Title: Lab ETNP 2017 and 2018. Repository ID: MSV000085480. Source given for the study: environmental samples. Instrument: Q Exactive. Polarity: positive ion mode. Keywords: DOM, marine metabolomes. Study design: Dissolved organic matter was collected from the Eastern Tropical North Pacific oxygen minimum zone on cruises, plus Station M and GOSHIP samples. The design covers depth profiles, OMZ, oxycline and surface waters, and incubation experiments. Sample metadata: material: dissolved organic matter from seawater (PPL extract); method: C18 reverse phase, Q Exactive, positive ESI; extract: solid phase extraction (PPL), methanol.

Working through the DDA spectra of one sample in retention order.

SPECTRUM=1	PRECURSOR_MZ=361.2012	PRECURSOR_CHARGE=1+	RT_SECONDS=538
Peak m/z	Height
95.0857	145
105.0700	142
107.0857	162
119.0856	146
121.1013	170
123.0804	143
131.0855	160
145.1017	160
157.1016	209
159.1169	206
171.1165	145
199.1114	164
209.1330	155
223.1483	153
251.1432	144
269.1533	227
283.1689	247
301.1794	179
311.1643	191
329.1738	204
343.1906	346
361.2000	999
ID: Composition C21H29O5+; not identified further.
Peak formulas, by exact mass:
  361.2000: C21H29O5+ (precursor)
  343.1906: C21H27O4+
  329.1738: C20H25O4+
  311.1643: C20H23O3+
  301.1794: C19H25O3+
  283.1689: C19H23O2+
  269.1533: C18H21O2+
  251.1432: C18H19O+
  223.1483: C17H19+
  209.1330: C16H17+
  199.1114: C14H15O+
  171.1165: C13H15+
  159.1169: C12H15+
  157.1016: C12H13+
  131.0855: C10H11+
  123.0804: C8H11O+
  121.1013: C9H13+
  119.0856: C9H11+
  107.0857: C8H11+
  105.0700: C8H9+
  95.0857: C7H11+

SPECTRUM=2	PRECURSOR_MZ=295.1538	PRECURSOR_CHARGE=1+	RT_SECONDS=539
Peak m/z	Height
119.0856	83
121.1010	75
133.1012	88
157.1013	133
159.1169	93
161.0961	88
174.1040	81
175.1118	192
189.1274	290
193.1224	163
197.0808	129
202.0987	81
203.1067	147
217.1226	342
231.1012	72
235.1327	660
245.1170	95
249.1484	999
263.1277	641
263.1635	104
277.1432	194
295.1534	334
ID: Likely formula C16H22O5 ([M+H]+, ion C16H23O5+).
Peak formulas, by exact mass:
  295.1534: C16H23O5+ (precursor)
  277.1432: C16H21O4+
  263.1277: C15H19O4+
  249.1484: C15H21O3+
  245.1170: C15H17O3+
  235.1327: C14H19O3+
  231.1012: C14H15O3+
  217.1226: C14H17O2+
  203.1067: C13H15O2+
  197.0808: C10H13O4+
  193.1224: C12H17O2+
  189.1274: C13H17O+
  175.1118: C12H15O+
  161.0961: C11H13O+
  159.1169: C12H15+
  157.1013: C12H13+
  121.1010: C9H13+
  119.0856: C9H11+

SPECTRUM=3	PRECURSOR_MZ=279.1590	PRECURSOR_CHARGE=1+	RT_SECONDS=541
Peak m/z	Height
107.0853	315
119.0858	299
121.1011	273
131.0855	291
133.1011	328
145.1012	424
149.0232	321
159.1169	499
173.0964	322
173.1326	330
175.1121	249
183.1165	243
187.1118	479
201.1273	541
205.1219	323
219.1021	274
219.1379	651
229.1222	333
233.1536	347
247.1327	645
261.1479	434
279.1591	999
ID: Composition C16H23O4+; not identified further.
Peak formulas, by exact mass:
  279.1591: C16H23O4+ (precursor)
  261.1479: C16H21O3+
  247.1327: C15H19O3+
  233.1536: C15H21O2+
  229.1222: C15H17O2+
  219.1379: C14H19O2+
  219.1021: C13H15O3+
  205.1219: C13H17O2+
  201.1273: C14H17O+
  187.1118: C13H15O+
  183.1165: C14H15+
  175.1121: C12H15O+
  173.1326: C13H17+
  173.0964: C12H13O+
  159.1169: C12H15+
  149.0232: C8H5O3+
  131.0855: C10H11+
  121.1011: C9H13+
  119.0858: C9H11+
  107.0853: C8H11+

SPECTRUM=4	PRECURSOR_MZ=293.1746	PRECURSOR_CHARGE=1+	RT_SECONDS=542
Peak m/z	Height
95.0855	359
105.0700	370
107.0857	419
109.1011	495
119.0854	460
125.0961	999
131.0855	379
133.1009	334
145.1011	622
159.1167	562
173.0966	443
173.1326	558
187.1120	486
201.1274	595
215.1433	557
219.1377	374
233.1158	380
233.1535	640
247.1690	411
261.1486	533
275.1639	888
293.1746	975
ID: Composition C17H25O4+; not identified further.
Peak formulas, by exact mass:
  293.1746: C17H25O4+ (precursor)
  275.1639: C17H23O3+
  261.1486: C16H21O3+
  247.1690: C16H23O2+
  233.1535: C15H21O2+
  219.1377: C14H19O2+
  215.1433: C15H19O+
  201.1274: C14H17O+
  187.1120: C13H15O+
  173.1326: C13H17+
  173.0966: C12H13O+
  159.1167: C12H15+
  131.0855: C10H11+
  125.0961: C8H13O+
  119.0854: C9H11+
  109.1011: C8H13+
  107.0857: C8H11+
  105.0700: C8H9+
  95.0855: C7H11+

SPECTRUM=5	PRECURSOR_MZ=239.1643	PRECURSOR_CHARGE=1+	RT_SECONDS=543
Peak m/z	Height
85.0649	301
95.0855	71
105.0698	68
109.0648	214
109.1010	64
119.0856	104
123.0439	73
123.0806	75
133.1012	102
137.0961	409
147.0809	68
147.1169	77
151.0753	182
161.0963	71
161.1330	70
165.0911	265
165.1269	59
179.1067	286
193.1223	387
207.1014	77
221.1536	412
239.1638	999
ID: Composition C14H23O3+; not identified further.
Peak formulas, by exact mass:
  239.1638: C14H23O3+ (precursor)
  221.1536: C14H21O2+
  193.1223: C12H17O2+
  179.1067: C11H15O2+
  165.1269: C11H17O+
  165.0911: C10H13O2+
  161.1330: C12H17+
  161.0963: C11H13O+
  151.0753: C9H11O2+
  147.1169: C11H15+
  137.0961: C9H13O+
  123.0806: C8H11O+
  123.0439: C7H7O2+
  119.0856: C9H11+
  109.1010: C8H13+
  109.0648: C7H9O+
  105.0698: C8H9+
  95.0855: C7H11+
  85.0649: C5H9O+

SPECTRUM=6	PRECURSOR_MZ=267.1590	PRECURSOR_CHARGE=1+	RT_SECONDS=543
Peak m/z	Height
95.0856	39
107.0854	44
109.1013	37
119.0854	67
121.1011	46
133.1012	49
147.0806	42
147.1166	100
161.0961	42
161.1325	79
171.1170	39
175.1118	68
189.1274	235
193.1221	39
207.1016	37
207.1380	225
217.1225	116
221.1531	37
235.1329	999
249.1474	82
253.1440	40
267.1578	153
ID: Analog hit: Methyl jasmonate | CCC=CCC1C(=O)CCC1CC(=O)OC | [M+H]+ | delta +42.0106 | +C2H2O. 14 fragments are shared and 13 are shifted. Likely C15H22O4, observed as [M+H]+. Treat the relationship as a lead only.
Peak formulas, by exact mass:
  267.1578: C15H23O4+ (precursor)
  235.1329: C14H19O3+
  217.1225: C14H17O2+
  207.1380: C13H19O2+
  207.1016: C12H15O3+
  193.1221: C12H17O2+
  189.1274: C13H17O+
  175.1118: C12H15O+
  161.1325: C12H17+
  161.0961: C11H13O+
  147.1166: C11H15+
  147.0806: C10H11O+
  121.1011: C9H13+
  119.0854: C9H11+
  109.1013: C8H13+
  107.0854: C8H11+
  95.0856: C7H11+

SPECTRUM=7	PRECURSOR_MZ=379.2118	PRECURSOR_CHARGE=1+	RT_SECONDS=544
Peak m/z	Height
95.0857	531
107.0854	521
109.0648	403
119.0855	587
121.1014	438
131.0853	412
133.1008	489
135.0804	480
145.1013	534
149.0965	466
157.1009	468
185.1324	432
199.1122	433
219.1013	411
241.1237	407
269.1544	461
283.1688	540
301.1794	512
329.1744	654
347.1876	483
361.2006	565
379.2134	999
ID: Tentative composition C21H31O6+.
Peak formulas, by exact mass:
  379.2134: C21H31O6+ (precursor)
  361.2006: C21H29O5+
  329.1744: C20H25O4+
  301.1794: C19H25O3+
  283.1688: C19H23O2+
  269.1544: C18H21O2+
  219.1013: C13H15O3+
  199.1122: C14H15O+
  185.1324: C14H17+
  157.1009: C12H13+
  149.0965: C10H13O+
  135.0804: C9H11O+
  131.0853: C10H11+
  121.1014: C9H13+
  119.0855: C9H11+
  109.0648: C7H9O+
  107.0854: C8H11+
  95.0857: C7H11+

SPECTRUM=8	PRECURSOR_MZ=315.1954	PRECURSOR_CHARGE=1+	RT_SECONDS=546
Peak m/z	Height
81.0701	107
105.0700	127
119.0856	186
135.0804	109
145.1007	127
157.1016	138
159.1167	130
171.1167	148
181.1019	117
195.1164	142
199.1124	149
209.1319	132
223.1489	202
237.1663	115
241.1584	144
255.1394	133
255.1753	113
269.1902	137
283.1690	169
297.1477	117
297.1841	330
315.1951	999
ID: Composition C20H27O3+; not identified further.
Peak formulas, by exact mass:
  315.1951: C20H27O3+ (precursor)
  297.1841: C20H25O2+
  283.1690: C19H23O2+
  269.1902: C19H25O+
  255.1753: C18H23O+
  241.1584: C17H21O+
  223.1489: C17H19+
  209.1319: C16H17+
  199.1124: C14H15O+
  195.1164: C15H15+
  181.1019: C14H13+
  171.1167: C13H15+
  159.1167: C12H15+
  157.1016: C12H13+
  135.0804: C9H11O+
  119.0856: C9H11+
  105.0700: C8H9+
  81.0701: C6H9+

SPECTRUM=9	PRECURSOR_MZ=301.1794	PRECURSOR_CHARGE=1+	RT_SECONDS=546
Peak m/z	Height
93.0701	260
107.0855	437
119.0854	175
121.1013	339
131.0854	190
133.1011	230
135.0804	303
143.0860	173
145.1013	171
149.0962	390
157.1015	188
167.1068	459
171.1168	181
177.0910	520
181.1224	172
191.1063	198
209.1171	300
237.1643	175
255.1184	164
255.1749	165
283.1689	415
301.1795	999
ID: Composition C19H25O3+; not identified further. Possibly an in-source product of 7.
Peak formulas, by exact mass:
  301.1795: C19H25O3+ (precursor)
  283.1689: C19H23O2+
  255.1749: C18H23O+
  237.1643: C18H21+
  209.1171: C12H17O3+
  191.1063: C12H15O2+
  181.1224: C11H17O2+
  177.0910: C11H13O2+
  171.1168: C13H15+
  167.1068: C10H15O2+
  157.1015: C12H13+
  149.0962: C10H13O+
  143.0860: C11H11+
  135.0804: C9H11O+
  131.0854: C10H11+
  121.1013: C9H13+
  119.0854: C9H11+
  107.0855: C8H11+
  93.0701: C7H9+

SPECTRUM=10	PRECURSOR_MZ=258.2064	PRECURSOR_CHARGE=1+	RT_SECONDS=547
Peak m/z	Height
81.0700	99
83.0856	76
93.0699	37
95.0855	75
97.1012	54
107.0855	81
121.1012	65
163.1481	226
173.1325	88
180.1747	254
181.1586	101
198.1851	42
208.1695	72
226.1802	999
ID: Likely formula C14H27NO3 ([M+H]+, ion C14H28NO3+).
Possible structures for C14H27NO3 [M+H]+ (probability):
  COC(=O)CCCCCCCCCCCC(N)=O (in silico) 9%
  14-amino-14-oxotetradecanoic acid, NC(=O)CCCCCCCCCCCCC(=O)O (in silico) 3%
  not listed 88%
Peak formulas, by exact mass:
  226.1802: C13H24NO2+
  208.1695: C13H22NO+
  198.1851: C12H24NO+
  181.1586: C12H21O+
  180.1747: C12H22N+
  173.1325: C13H17+
  163.1481: C12H19+
  121.1012: C9H13+
  107.0855: C8H11+
  97.1012: C7H13+
  95.0855: C7H11+
  83.0856: C6H11+
  81.0700: C6H9+

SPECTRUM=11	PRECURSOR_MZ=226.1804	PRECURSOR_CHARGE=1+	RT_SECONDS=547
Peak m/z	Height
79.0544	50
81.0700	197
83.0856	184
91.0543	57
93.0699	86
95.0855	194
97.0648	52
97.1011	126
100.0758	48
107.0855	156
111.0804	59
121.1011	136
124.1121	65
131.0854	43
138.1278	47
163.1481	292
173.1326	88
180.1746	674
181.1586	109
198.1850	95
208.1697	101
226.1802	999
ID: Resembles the [M+H-H2O]+ spectrum of Brassylic acid (O=C(O)CCCCCCCCCCCC(=O)O, m/z 227.1642); the precursor differs by +HN -O. (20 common, 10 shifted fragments) Ion formula C13H24NO2+. Likely change: O replaced by NH (such as acid to amide). The scaffold is a hypothesis. Co-elutes with 10, which gives this ion as a fragment: possibly formed in the source.
Peak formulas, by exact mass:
  226.1802: C13H24NO2+ (precursor)
  208.1697: C13H22NO+
  181.1586: C12H21O+
  180.1746: C12H22N+
  173.1326: C13H17+
  163.1481: C12H19+
  138.1278: C9H16N+
  131.0854: C10H11+
  124.1121: C8H14N+
  121.1011: C9H13+
  111.0804: C7H11O+
  107.0855: C8H11+
  100.0758: C5H10NO+
  97.1011: C7H13+
  97.0648: C6H9O+
  95.0855: C7H11+
  93.0699: C7H9+
  91.0543: C7H7+
  83.0856: C6H11+
  81.0700: C6H9+
  79.0544: C6H7+

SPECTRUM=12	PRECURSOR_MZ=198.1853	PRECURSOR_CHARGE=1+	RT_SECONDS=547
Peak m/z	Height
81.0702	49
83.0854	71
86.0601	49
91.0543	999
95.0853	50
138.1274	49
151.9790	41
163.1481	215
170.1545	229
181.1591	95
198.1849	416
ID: Likely formula C12H23NO ([M+H]+, ion C12H24NO+).
Peak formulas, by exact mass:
  198.1849: C12H24NO+ (precursor)
  181.1591: C12H21O+
  170.1545: C10H20NO+
  163.1481: C12H19+
  138.1274: C9H16N+
  95.0853: C7H11+
  91.0543: C7H7+
  86.0601: C4H8NO+
  83.0854: C6H11+
  81.0702: C6H9+

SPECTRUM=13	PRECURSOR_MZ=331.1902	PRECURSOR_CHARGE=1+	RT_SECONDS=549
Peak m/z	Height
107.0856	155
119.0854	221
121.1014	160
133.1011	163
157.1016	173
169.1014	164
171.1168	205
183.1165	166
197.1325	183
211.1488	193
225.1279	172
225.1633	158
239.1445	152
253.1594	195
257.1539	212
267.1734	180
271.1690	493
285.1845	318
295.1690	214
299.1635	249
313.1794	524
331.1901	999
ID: Composition C20H27O4+; not identified further.
Peak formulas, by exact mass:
  331.1901: C20H27O4+ (precursor)
  313.1794: C20H25O3+
  299.1635: C19H23O3+
  295.1690: C20H23O2+
  285.1845: C19H25O2+
  271.1690: C18H23O2+
  267.1734: C19H23O+
  257.1539: C17H21O2+
  253.1594: C18H21O+
  225.1633: C17H21+
  225.1279: C16H17O+
  211.1488: C16H19+
  197.1325: C15H17+
  183.1165: C14H15+
  171.1168: C13H15+
  169.1014: C13H13+
  157.1016: C12H13+
  121.1014: C9H13+
  119.0854: C9H11+
  107.0856: C8H11+

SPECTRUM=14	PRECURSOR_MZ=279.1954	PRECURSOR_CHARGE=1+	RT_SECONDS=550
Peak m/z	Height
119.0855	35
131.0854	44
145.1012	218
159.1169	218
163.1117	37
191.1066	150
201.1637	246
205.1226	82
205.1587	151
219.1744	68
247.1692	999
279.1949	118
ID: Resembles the [M+H]+ spectrum of Methyl jasmonate (CCC=CCC1C(=O)CCC1CC(=O)OC, m/z 225.1485); the precursor differs by +C4H6. 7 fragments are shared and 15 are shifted. Formula C17H26O3, [M+H]+. The scaffold is a hypothesis.
Peak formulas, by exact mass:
  279.1949: C17H27O3+ (precursor)
  247.1692: C16H23O2+
  219.1744: C15H23O+
  205.1587: C14H21O+
  205.1226: C13H17O2+
  201.1637: C15H21+
  191.1066: C12H15O2+
  163.1117: C11H15O+
  159.1169: C12H15+
  131.0854: C10H11+
  119.0855: C9H11+

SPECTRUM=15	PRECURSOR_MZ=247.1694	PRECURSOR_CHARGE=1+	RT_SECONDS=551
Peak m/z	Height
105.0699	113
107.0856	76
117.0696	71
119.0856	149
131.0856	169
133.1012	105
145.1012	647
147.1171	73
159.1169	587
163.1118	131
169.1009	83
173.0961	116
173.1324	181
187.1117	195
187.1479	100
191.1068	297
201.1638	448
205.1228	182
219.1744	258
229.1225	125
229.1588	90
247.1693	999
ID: Composition C16H23O2+; not identified further. May be an in-source fragment of 14.
Peak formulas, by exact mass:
  247.1693: C16H23O2+ (precursor)
  229.1588: C16H21O+
  219.1744: C15H23O+
  205.1228: C13H17O2+
  201.1638: C15H21+
  191.1068: C12H15O2+
  187.1479: C14H19+
  187.1117: C13H15O+
  173.1324: C13H17+
  173.0961: C12H13O+
  169.1009: C13H13+
  163.1118: C11H15O+
  159.1169: C12H15+
  147.1171: C11H15+
  131.0856: C10H11+
  119.0856: C9H11+
  117.0696: C9H9+
  107.0856: C8H11+
  105.0699: C8H9+

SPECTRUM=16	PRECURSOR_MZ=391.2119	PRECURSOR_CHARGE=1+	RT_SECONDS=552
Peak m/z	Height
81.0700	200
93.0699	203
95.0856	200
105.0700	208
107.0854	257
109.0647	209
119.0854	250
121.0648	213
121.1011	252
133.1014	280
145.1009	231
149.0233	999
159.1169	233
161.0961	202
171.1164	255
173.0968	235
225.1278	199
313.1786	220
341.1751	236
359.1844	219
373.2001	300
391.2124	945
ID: Composition C22H31O6+; not identified further.
Peak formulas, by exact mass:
  391.2124: C22H31O6+ (precursor)
  373.2001: C22H29O5+
  359.1844: C21H27O5+
  341.1751: C21H25O4+
  313.1786: C20H25O3+
  225.1278: C16H17O+
  173.0968: C12H13O+
  171.1164: C13H15+
  161.0961: C11H13O+
  159.1169: C12H15+
  149.0233: C8H5O3+
  121.1011: C9H13+
  121.0648: C8H9O+
  119.0854: C9H11+
  109.0647: C7H9O+
  107.0854: C8H11+
  105.0700: C8H9+
  95.0856: C7H11+
  93.0699: C7H9+
  81.0700: C6H9+

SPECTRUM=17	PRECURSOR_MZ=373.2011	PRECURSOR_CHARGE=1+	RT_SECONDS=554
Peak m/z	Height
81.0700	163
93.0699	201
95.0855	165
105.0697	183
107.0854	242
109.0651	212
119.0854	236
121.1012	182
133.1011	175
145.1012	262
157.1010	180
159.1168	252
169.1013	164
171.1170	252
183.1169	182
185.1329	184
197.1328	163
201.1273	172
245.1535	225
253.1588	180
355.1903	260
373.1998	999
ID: Composition C22H29O5+; not identified further.
Peak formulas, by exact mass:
  373.1998: C22H29O5+ (precursor)
  355.1903: C22H27O4+
  253.1588: C18H21O+
  245.1535: C16H21O2+
  201.1273: C14H17O+
  197.1328: C15H17+
  185.1329: C14H17+
  183.1169: C14H15+
  171.1170: C13H15+
  169.1013: C13H13+
  159.1168: C12H15+
  157.1010: C12H13+
  121.1012: C9H13+
  119.0854: C9H11+
  109.0651: C7H9O+
  107.0854: C8H11+
  105.0697: C8H9+
  95.0855: C7H11+
  93.0699: C7H9+
  81.0700: C6H9+

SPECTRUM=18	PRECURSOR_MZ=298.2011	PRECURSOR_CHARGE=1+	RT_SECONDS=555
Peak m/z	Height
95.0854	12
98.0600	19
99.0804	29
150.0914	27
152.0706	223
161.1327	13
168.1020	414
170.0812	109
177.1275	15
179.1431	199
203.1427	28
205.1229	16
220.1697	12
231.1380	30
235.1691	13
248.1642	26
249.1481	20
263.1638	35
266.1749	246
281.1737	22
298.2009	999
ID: Composition C16H28NO4+; not identified further.
Peak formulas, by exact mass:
  298.2009: C16H28NO4+ (precursor)
  281.1737: C16H25O4+
  266.1749: C15H24NO3+
  263.1638: C16H23O3+
  249.1481: C15H21O3+
  248.1642: C15H22NO2+
  231.1380: C15H19O2+
  203.1427: C14H19O+
  179.1431: C12H19O+
  170.0812: C8H12NO3+
  168.1020: C9H14NO2+
  152.0706: C8H10NO2+
  150.0914: C9H12NO+
  99.0804: C6H11O+
  98.0600: C5H8NO+

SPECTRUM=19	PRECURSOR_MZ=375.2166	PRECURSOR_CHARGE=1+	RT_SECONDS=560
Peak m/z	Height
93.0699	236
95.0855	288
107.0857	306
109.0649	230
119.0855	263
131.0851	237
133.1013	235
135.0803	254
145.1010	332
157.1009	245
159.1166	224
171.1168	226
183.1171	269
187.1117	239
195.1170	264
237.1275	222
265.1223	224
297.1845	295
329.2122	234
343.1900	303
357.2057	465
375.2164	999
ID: Composition C22H31O5+; not identified further.
Peak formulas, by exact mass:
  375.2164: C22H31O5+ (precursor)
  357.2057: C22H29O4+
  343.1900: C21H27O4+
  329.2122: C21H29O3+
  297.1845: C20H25O2+
  195.1170: C15H15+
  187.1117: C13H15O+
  183.1171: C14H15+
  171.1168: C13H15+
  159.1166: C12H15+
  157.1009: C12H13+
  135.0803: C9H11O+
  131.0851: C10H11+
  119.0855: C9H11+
  109.0649: C7H9O+
  107.0857: C8H11+
  95.0855: C7H11+
  93.0699: C7H9+

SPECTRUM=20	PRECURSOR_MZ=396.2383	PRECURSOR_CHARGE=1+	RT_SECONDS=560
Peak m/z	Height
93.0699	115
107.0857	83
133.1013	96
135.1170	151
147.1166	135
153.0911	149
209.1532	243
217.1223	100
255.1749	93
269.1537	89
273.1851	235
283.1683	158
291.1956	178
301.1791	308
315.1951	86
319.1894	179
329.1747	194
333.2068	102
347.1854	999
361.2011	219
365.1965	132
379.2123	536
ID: Likely formula C21H30O6 ([M+NH4]+, ion C21H34NO6+).
Peak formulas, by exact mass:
  379.2123: C21H31O6+
  365.1965: C20H29O6+
  361.2011: C21H29O5+
  347.1854: C20H27O5+
  333.2068: C20H29O4+
  329.1747: C20H25O4+
  319.1894: C19H27O4+
  315.1951: C20H27O3+
  301.1791: C19H25O3+
  291.1956: C18H27O3+
  283.1683: C19H23O2+
  273.1851: C18H25O2+
  269.1537: C18H21O2+
  255.1749: C18H23O+
  217.1223: C14H17O2+
  209.1532: C13H21O2+
  153.0911: C9H13O2+
  147.1166: C11H15+
  135.1170: C10H15+
  107.0857: C8H11+
  93.0699: C7H9+
